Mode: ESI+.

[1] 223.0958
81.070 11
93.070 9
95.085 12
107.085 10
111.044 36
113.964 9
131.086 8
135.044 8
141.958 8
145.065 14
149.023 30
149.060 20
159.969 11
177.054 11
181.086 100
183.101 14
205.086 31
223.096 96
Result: Ion formula C12H15O4+; adduct and structure open. Observed at 5.4 min.
Peak assignments: 81.070: C6H9+; 93.070: C7H9+; 95.085: C7H11+; 107.085: C8H11+; 111.044: C6H7O2+; 131.086: C10H11+ (C2H4O4 lost); 135.044: C8H7O2+ (C4H8O2 lost); 145.065: C10H9O+ (C2H6O3 lost); 149.023: C8H5O3+ (C4H10O lost); 149.060: C9H9O2+ (C3H6O2 lost); 177.054: C10H9O3+ (C2H6O lost); 181.086: C10H13O3+ (C2H2O lost); 205.086: C12H13O3+ (H2O lost); 223.096: C12H15O4+ precursor

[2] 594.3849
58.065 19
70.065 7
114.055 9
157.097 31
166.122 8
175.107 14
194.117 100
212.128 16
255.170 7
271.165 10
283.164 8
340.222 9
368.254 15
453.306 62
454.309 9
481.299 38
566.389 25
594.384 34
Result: Likely formula C30H51N5O7 ([M+H]+, ion C30H52N5O7+). Likely class: Peptidomimetics. Observed at 5.4 min.
Peak assignments: 58.065: C3H8N+; 70.065: C4H8N+; 114.055: C5H8NO2+; 157.097: C7H13N2O2+; 166.122: C10H16NO+; 175.107: C7H15N2O3+; 194.117: C11H16NO2+; 212.128: C11H18NO3+; 255.170: C13H23N2O3+; 271.165: C13H23N2O4+; 283.164: C14H23N2O4+; 340.222: C17H30N3O4+; 368.254: C19H34N3O4+; 453.306: C23H41N4O5+; 566.389: C29H52N5O6+ (CO lost); 594.384: C30H52N5O7+ precursor
Chance of each structure for C30H51N5O7 [M+H]+: Destruxin B, CCC(C)C1N=C(O)C2CCCN2C(=O)C(CC(C)C)OC(=O)CCN=C(O)C(C)N(C)C(=O)C(C(C)C)N(C)C1=O 0.11; Bursaphelocide-B, CCC(C)C1N=C(O)C2CCCN2C(=O)C(C(C)CC)OC(=O)CCN=C(O)C(C)N(C)C(=O)C(C(C)C)N(C)C1=O 0.04; other 0.85

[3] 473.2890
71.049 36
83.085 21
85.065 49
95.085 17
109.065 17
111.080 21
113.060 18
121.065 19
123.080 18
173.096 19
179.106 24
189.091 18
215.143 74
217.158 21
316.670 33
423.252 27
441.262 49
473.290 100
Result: Ion formula C28H41O6+; adduct and structure open. Observed at 5.4 min.
Peak assignments: 71.049: C4H7O+; 83.085: C6H11+; 85.065: C5H9O+; 95.085: C7H11+; 109.065: C7H9O+; 111.080: C7H11O+; 113.060: C6H9O2+; 121.065: C8H9O+; 123.080: C8H11O+; 173.096: C12H13O+; 179.106: C11H15O2+; 189.091: C12H13O2+; 215.143: C15H19O+; 217.158: C15H21O+; 423.252: C27H35O4+ (CH6O2 lost); 441.262: C27H37O5+ (CH4O lost); 473.290: C28H41O6+ precursor

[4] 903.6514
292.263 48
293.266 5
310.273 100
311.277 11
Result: Not annotated. Observed at 5.4 min.

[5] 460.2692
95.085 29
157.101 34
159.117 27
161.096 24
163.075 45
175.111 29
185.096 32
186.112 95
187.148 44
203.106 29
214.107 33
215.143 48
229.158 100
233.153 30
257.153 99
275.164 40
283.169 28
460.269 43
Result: Ion formula C26H38NO6+; adduct and structure open. Observed at 5.5 min.
Peak assignments: 95.085: C7H11+; 157.101: C12H13+; 159.117: C12H15+; 161.096: C11H13O+; 163.075: C10H11O2+; 175.111: C12H15O+; 185.096: C13H13O+; 186.112: C9H16NO3+; 187.148: C14H19+; 203.106: C13H15O2+; 214.107: C10H16NO4+; 215.143: C15H19O+; 229.158: C16H21O+; 233.153: C15H21O2+; 257.153: C17H21O2+; 275.164: C17H23O3+; 283.169: C19H23O2+; 460.269: C26H38NO6+ precursor

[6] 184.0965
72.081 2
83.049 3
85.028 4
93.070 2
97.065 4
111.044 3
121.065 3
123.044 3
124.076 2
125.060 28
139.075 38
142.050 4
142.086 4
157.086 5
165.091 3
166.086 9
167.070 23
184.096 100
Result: Likely formula C9H13NO3 ([M+H]+, ion C9H14NO3+). Observed at 5.5 min.
Peak assignments: 72.081: C4H10N+; 83.049: C5H7O+; 85.028: C4H5O2+ (C5H9NO lost); 93.070: C7H9+ (C2H5NO3 lost); 97.065: C6H9O+ (C3H5NO2 lost); 111.044: C6H7O2+ (C3H7NO lost); 121.065: C8H9O+ (CH5NO2 lost); 123.044: C7H7O2+ (C2H7NO lost); 124.076: C7H10NO+ (C2H4O2 lost); 125.060: C7H9O2+ (C2H5NO lost); 139.075: C8H11O2+ (CH3NO lost); 142.050: C6H8NO3+ (C3H6 lost); 142.086: C7H12NO2+ (C2H2O lost); 157.086: C8H13O3+ (HCN lost); 166.086: C9H12NO2+ (H2O lost); 167.070: C9H11O3+ (NH3 lost); 184.096: C9H14NO3+ precursor
Chance of each structure for C9H13NO3 [M+H]+: 3-Aipta, CC(=O)C1=C(O)C(C(C)C)NC1=O 0.15; other 0.85

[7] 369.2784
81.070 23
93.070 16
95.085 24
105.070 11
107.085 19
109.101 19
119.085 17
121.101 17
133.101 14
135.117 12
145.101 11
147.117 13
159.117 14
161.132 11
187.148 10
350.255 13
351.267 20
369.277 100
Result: Ion formula C25H37O2+; adduct and structure open. Observed at 5.5 min.
Peak assignments: 81.070: C6H9+; 93.070: C7H9+; 95.085: C7H11+; 105.070: C8H9+; 107.085: C8H11+; 109.101: C8H13+; 119.085: C9H11+; 133.101: C10H13+; 135.117: C10H15+; 145.101: C11H13+; 147.117: C11H15+; 159.117: C12H15+; 161.132: C12H17+; 187.148: C14H19+; 351.267: C25H35O+ (H2O lost); 369.277: C25H37O2+ precursor

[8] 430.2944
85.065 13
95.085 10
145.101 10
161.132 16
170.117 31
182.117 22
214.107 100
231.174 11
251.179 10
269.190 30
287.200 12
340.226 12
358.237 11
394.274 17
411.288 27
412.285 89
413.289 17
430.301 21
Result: [M+H]+ of C26H39NO4; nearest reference CCC(C)c1c(O)c(C(=O)C2C3C(C)CC(C)CC3C=CC2C2(C)OC2C)c(O)n1C, or a close isomer. Observed at 5.5 min.
Peak assignments: 95.085: C7H11+; 145.101: C11H13+; 161.132: C12H17+; 170.117: C9H16NO2+; 182.117: C10H16NO2+; 214.107: C10H16NO4+; 231.174: C16H23O+; 340.226: C22H30NO2+ (C4H10O2 lost); 358.237: C22H32NO3+ (C4H8O lost); 394.274: C26H36NO2+ (2 H2O lost); 412.285: C26H38NO3+ (H2O lost)

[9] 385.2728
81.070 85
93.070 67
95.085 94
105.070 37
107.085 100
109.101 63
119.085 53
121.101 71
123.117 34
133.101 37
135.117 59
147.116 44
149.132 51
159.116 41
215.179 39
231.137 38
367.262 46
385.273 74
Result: Ion formula C25H37O3+; adduct and structure open. Observed at 5.6 min.
Peak assignments: 81.070: C6H9+; 93.070: C7H9+; 95.085: C7H11+; 105.070: C8H9+; 107.085: C8H11+; 109.101: C8H13+; 119.085: C9H11+; 123.117: C9H15+; 133.101: C10H13+; 135.117: C10H15+; 147.116: C11H15+; 149.132: C11H17+; 159.116: C12H15+; 215.179: C16H23+; 231.137: C15H19O2+; 367.262: C25H35O2+ (H2O lost); 385.273: C25H37O3+ precursor

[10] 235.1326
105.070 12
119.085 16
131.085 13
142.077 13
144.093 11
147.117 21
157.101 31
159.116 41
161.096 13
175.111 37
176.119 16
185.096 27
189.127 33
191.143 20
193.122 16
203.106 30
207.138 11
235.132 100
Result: Ion formula C14H19O3+; adduct and structure open. Likely class: Pyrans. Observed at 5.6 min.
Peak assignments: 105.070: C8H9+; 119.085: C9H11+; 131.085: C10H11+; 142.077: C11H10+•; 144.093: C11H12+•; 147.117: C11H15+ (C3H4O3 lost); 157.101: C12H13+ (C2H6O3 lost); 159.116: C12H15+ (C2H4O3 lost); 161.096: C11H13O+ (C3H6O2 lost); 175.111: C12H15O+ (C2H4O2 lost); 176.119: C12H16O+•; 185.096: C13H13O+ (CH6O2 lost); 189.127: C13H17O+ (CH2O2 lost); 191.143: C13H19O+ (CO2 lost); 193.122: C12H17O2+ (C2H2O lost); 203.106: C13H15O2+ (CH4O lost); 207.138: C13H19O2+ (CO lost); 235.132: C14H19O3+ precursor

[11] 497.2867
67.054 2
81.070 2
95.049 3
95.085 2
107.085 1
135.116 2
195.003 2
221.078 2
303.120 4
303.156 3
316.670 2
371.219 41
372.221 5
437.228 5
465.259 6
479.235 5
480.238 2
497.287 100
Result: No annotation. Observed at 5.6 min.

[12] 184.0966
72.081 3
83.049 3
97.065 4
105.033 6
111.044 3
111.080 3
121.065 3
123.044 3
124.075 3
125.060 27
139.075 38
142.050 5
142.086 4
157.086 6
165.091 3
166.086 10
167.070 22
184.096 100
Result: Likely formula C9H13NO3 ([M+H]+, ion C9H14NO3+). Observed at 5.7 min.
Peak assignments: 72.081: C4H10N+; 83.049: C5H7O+; 97.065: C6H9O+ (C3H5NO2 lost); 105.033: C7H5O+ (C2H9NO2 lost); 111.044: C6H7O2+ (C3H7NO lost); 111.080: C7H11O+ (C2H3NO2 lost); 121.065: C8H9O+ (CH5NO2 lost); 123.044: C7H7O2+ (C2H7NO lost); 124.075: C7H10NO+ (C2H4O2 lost); 125.060: C7H9O2+ (C2H5NO lost); 139.075: C8H11O2+ (CH3NO lost); 142.050: C6H8NO3+ (C3H6 lost); 142.086: C7H12NO2+ (C2H2O lost); 157.086: C8H13O3+ (HCN lost); 166.086: C9H12NO2+ (H2O lost); 167.070: C9H11O3+ (NH3 lost); 184.096: C9H14NO3+ precursor
Chance of each structure for C9H13NO3 [M+H]+: 3-Aipta, CC(=O)C1=C(O)C(C(C)C)NC1=O 0.15; other 0.85

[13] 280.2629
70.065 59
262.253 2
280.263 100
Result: Ion formula C18H34NO+; adduct and structure open. Observed at 5.7 min.
Peak assignments: 70.065: C4H8N+; 280.263: C18H34NO+ precursor

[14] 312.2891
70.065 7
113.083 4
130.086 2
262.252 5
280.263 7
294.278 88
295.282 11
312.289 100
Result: Likely formula C19H37NO2 ([M+H]+, ion C19H38NO2+). Observed at 5.7 min.
Peak assignments: 70.065: C4H8N+; 262.252: C18H32N+ (CH6O2 lost); 280.263: C18H34NO+ (CH4O lost); 294.278: C19H36NO+ (H2O lost); 312.289: C19H38NO2+ precursor

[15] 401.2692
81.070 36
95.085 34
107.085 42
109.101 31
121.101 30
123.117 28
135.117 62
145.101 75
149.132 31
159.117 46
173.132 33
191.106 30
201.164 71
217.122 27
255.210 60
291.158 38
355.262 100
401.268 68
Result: Ion formula C25H37O4+; adduct and structure open. Observed at 5.7 min.
Peak assignments: 81.070: C6H9+; 95.085: C7H11+; 107.085: C8H11+; 109.101: C8H13+; 123.117: C9H15+; 135.117: C10H15+; 145.101: C11H13+; 149.132: C11H17+; 159.117: C12H15+; 173.132: C13H17+; 191.106: C12H15O2+; 201.164: C15H21+; 217.122: C14H17O2+; 255.210: C19H27+; 291.158: C17H23O4+; 355.262: C24H35O2+ (CH2O2 lost); 401.268: C25H37O4+ precursor

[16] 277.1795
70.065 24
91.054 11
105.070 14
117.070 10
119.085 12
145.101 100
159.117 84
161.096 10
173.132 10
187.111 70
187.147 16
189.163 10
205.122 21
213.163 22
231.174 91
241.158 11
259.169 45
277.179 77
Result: Precursor ion composition C17H25O3+; no structure assigned. Observed at 5.7 min.
Peak assignments: 91.054: C7H7+; 105.070: C8H9+; 117.070: C9H9+; 119.085: C9H11+; 145.101: C11H13+; 159.117: C12H15+; 161.096: C11H13O+; 173.132: C13H17+; 187.111: C13H15O+ (C4H10O2 lost); 187.147: C14H19+ (C3H6O3 lost); 189.163: C14H21+ (C3H4O3 lost); 205.122: C13H17O2+ (C4H8O lost); 213.163: C16H21+ (CH2O2 + H2O lost); 231.174: C16H23O+ (CH2O2 lost); 241.158: C17H21O+ (2 H2O lost); 259.169: C17H23O2+ (H2O lost); 277.179: C17H25O3+ precursor

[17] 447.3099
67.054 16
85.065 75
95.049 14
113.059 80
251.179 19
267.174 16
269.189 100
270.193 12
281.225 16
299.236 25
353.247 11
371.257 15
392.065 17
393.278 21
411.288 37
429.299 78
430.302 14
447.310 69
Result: Ion formula C27H43O5+; adduct and structure open. Likely class: Steroids and steroid derivatives. Observed at 5.7 min.
Peak assignments: 67.054: C5H7+; 85.065: C5H9O+; 95.049: C6H7O+; 113.059: C6H9O2+; 269.189: C19H25O+; 281.225: C21H29+; 299.236: C21H31O+; 353.247: C24H33O2+ (C3H10O3 lost); 371.257: C24H35O3+ (C3H8O2 lost); 393.278: C27H37O2+ (3 H2O lost); 411.288: C27H39O3+ (2 H2O lost); 429.299: C27H41O4+ (H2O lost); 447.310: C27H43O5+ precursor

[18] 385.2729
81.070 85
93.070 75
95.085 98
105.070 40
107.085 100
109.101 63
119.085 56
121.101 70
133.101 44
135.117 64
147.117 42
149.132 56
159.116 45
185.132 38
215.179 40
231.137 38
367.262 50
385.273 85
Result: Ion formula C25H37O3+; adduct and structure open. Likely class: Prenol lipids. Observed at 5.7 min.
Peak assignments: 81.070: C6H9+; 93.070: C7H9+; 95.085: C7H11+; 105.070: C8H9+; 107.085: C8H11+; 109.101: C8H13+; 119.085: C9H11+; 133.101: C10H13+; 135.117: C10H15+; 147.117: C11H15+; 149.132: C11H17+; 159.116: C12H15+; 185.132: C14H17+; 215.179: C16H23+; 231.137: C15H19O2+; 367.262: C25H35O2+ (H2O lost); 385.273: C25H37O3+ precursor

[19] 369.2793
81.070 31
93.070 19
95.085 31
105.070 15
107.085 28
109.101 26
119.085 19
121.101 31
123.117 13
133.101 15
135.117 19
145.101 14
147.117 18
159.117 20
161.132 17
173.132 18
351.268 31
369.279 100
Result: Ion formula C25H37O2+; adduct and structure open. Observed at 5.7 min.
Peak assignments: 81.070: C6H9+; 93.070: C7H9+; 95.085: C7H11+; 105.070: C8H9+; 107.085: C8H11+; 109.101: C8H13+; 119.085: C9H11+; 123.117: C9H15+; 133.101: C10H13+; 135.117: C10H15+; 145.101: C11H13+; 147.117: C11H15+; 159.117: C12H15+; 161.132: C12H17+; 173.132: C13H17+; 351.268: C25H35O+ (H2O lost); 369.279: C25H37O2+ precursor

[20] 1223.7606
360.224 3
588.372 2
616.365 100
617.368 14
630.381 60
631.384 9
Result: No confident match or formula. Observed at 5.7 min.

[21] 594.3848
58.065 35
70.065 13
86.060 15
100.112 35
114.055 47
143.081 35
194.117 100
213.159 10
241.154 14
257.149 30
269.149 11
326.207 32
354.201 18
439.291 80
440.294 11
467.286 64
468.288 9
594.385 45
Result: Ion formula C30H52N5O7+; adduct and structure open. Likely class: Peptidomimetics. Observed at 5.7 min.
Peak assignments: 58.065: C3H8N+; 70.065: C4H8N+; 86.060: C4H8NO+; 100.112: C6H14N+; 114.055: C5H8NO2+; 143.081: C6H11N2O2+; 194.117: C11H16NO2+; 213.159: C11H21N2O2+; 241.154: C12H21N2O3+; 257.149: C12H21N2O4+; 269.149: C13H21N2O4+; 326.207: C16H28N3O4+; 354.201: C17H28N3O5+; 439.291: C22H39N4O5+; 467.286: C23H39N4O6+; 594.385: C30H52N5O7+ precursor

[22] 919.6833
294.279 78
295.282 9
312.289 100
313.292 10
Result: Unassigned. Observed at 5.8 min.

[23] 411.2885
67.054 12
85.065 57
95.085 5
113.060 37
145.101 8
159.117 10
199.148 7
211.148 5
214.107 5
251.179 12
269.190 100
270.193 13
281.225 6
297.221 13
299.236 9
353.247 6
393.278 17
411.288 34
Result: Ion formula C27H39O3+; adduct and structure open. Likely class: Steroids and steroid derivatives. Observed at 5.8 min.
Peak assignments: 67.054: C5H7+; 85.065: C5H9O+; 95.085: C7H11+; 113.060: C6H9O2+; 145.101: C11H13+; 159.117: C12H15+; 199.148: C15H19+; 211.148: C16H19+; 251.179: C19H23+; 269.190: C19H25O+; 281.225: C21H29+; 297.221: C21H29O+; 299.236: C21H31O+; 353.247: C24H33O2+ (C3H6O lost); 393.278: C27H37O2+ (H2O lost); 411.288: C27H39O3+ precursor

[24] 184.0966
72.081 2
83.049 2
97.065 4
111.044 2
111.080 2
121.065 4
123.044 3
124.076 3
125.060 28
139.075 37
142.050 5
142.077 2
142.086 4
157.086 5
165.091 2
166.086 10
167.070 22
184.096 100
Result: Likely formula C9H13NO3 ([M+H]+, ion C9H14NO3+). Observed at 5.8 min.
Peak assignments: 72.081: C4H10N+; 83.049: C5H7O+; 97.065: C6H9O+ (C3H5NO2 lost); 111.044: C6H7O2+ (C3H7NO lost); 111.080: C7H11O+ (C2H3NO2 lost); 121.065: C8H9O+ (CH5NO2 lost); 123.044: C7H7O2+ (C2H7NO lost); 124.076: C7H10NO+ (C2H4O2 lost); 125.060: C7H9O2+ (C2H5NO lost); 139.075: C8H11O2+ (CH3NO lost); 142.050: C6H8NO3+ (C3H6 lost); 142.086: C7H12NO2+ (C2H2O lost); 157.086: C8H13O3+ (HCN lost); 166.086: C9H12NO2+ (H2O lost); 167.070: C9H11O3+ (NH3 lost); 184.096: C9H14NO3+ precursor
Chance of each structure for C9H13NO3 [M+H]+: 3-Aipta, CC(=O)C1=C(O)C(C(C)C)NC1=O 0.15; other 0.85

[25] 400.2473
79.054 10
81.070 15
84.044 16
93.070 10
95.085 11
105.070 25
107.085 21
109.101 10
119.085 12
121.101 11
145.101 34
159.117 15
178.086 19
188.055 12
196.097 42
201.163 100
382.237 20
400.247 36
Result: Altersetin, C24H33NO4, [M+H]+, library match (level 2). SMILES CC=CC=CC1C=CC2CC(C)CCC2C1(C)C(O)=C1C(=O)C(C(C)O)N=C1O Ambiguous: CC=CC=CC1C=CC2CC(C)CCC2C1(C)C(=O)c1c(O)[nH]c(C(C)O)c1O fits too. (Pyrrolines). Observed at 5.9 min.
Peak assignments: 79.054: C6H7+; 81.070: C6H9+; 84.044: C4H6NO+; 93.070: C7H9+; 95.085: C7H11+; 105.070: C8H9+; 107.085: C8H11+; 109.101: C8H13+; 119.085: C9H11+; 145.101: C11H13+; 159.117: C12H15+; 178.086: C10H12NO2+; 196.097: C10H14NO3+; 201.163: C15H21+; 382.237: C24H32NO3+ (H2O lost); 400.247: C24H34NO4+ precursor

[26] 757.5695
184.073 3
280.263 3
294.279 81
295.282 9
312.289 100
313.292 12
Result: Unknown. Observed at 5.9 min.

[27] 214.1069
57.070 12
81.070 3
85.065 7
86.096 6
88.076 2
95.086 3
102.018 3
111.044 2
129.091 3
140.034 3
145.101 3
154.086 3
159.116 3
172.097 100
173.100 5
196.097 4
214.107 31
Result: Ion formula C10H16NO4+; adduct and structure open. Observed at 5.9 min.
Peak assignments: 57.070: C4H9+; 85.065: C5H9O+; 86.096: C5H12N+; 172.097: C8H14NO3+ (C2H2O lost); 196.097: C10H14NO3+ (H2O lost); 214.107: C10H16NO4+ precursor

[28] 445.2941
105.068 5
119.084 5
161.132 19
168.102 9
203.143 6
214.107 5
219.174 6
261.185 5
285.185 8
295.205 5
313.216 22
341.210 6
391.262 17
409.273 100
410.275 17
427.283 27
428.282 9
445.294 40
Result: Ion formula C27H41O5+; adduct and structure open. Observed at 5.9 min.
Peak assignments: 161.132: C12H17+; 203.143: C14H19O+; 219.174: C15H23O+; 261.185: C17H25O2+; 285.185: C19H25O2+; 295.205: C21H27O+; 313.216: C21H29O2+; 341.210: C22H29O3+; 391.262: C27H35O2+ (3 H2O lost); 409.273: C27H37O3+ (2 H2O lost); 427.283: C27H39O4+ (H2O lost); 445.294: C27H41O5+ precursor

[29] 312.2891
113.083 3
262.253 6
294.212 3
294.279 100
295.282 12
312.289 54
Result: Ion formula C19H38NO2+; adduct and structure open. Observed at 5.9 min.
Peak assignments: 262.253: C18H32N+ (CH6O2 lost); 294.279: C19H36NO+ (H2O lost); 312.289: C19H38NO2+ precursor

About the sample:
Organism: Alternaria
Instrument: Q Exactive
Method: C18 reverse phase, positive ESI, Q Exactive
Material: fungal culture extract
Time: 3 weeks
Extract: ethyl acetate
Title: Chemical and Genetic Fungal Diversity
Repository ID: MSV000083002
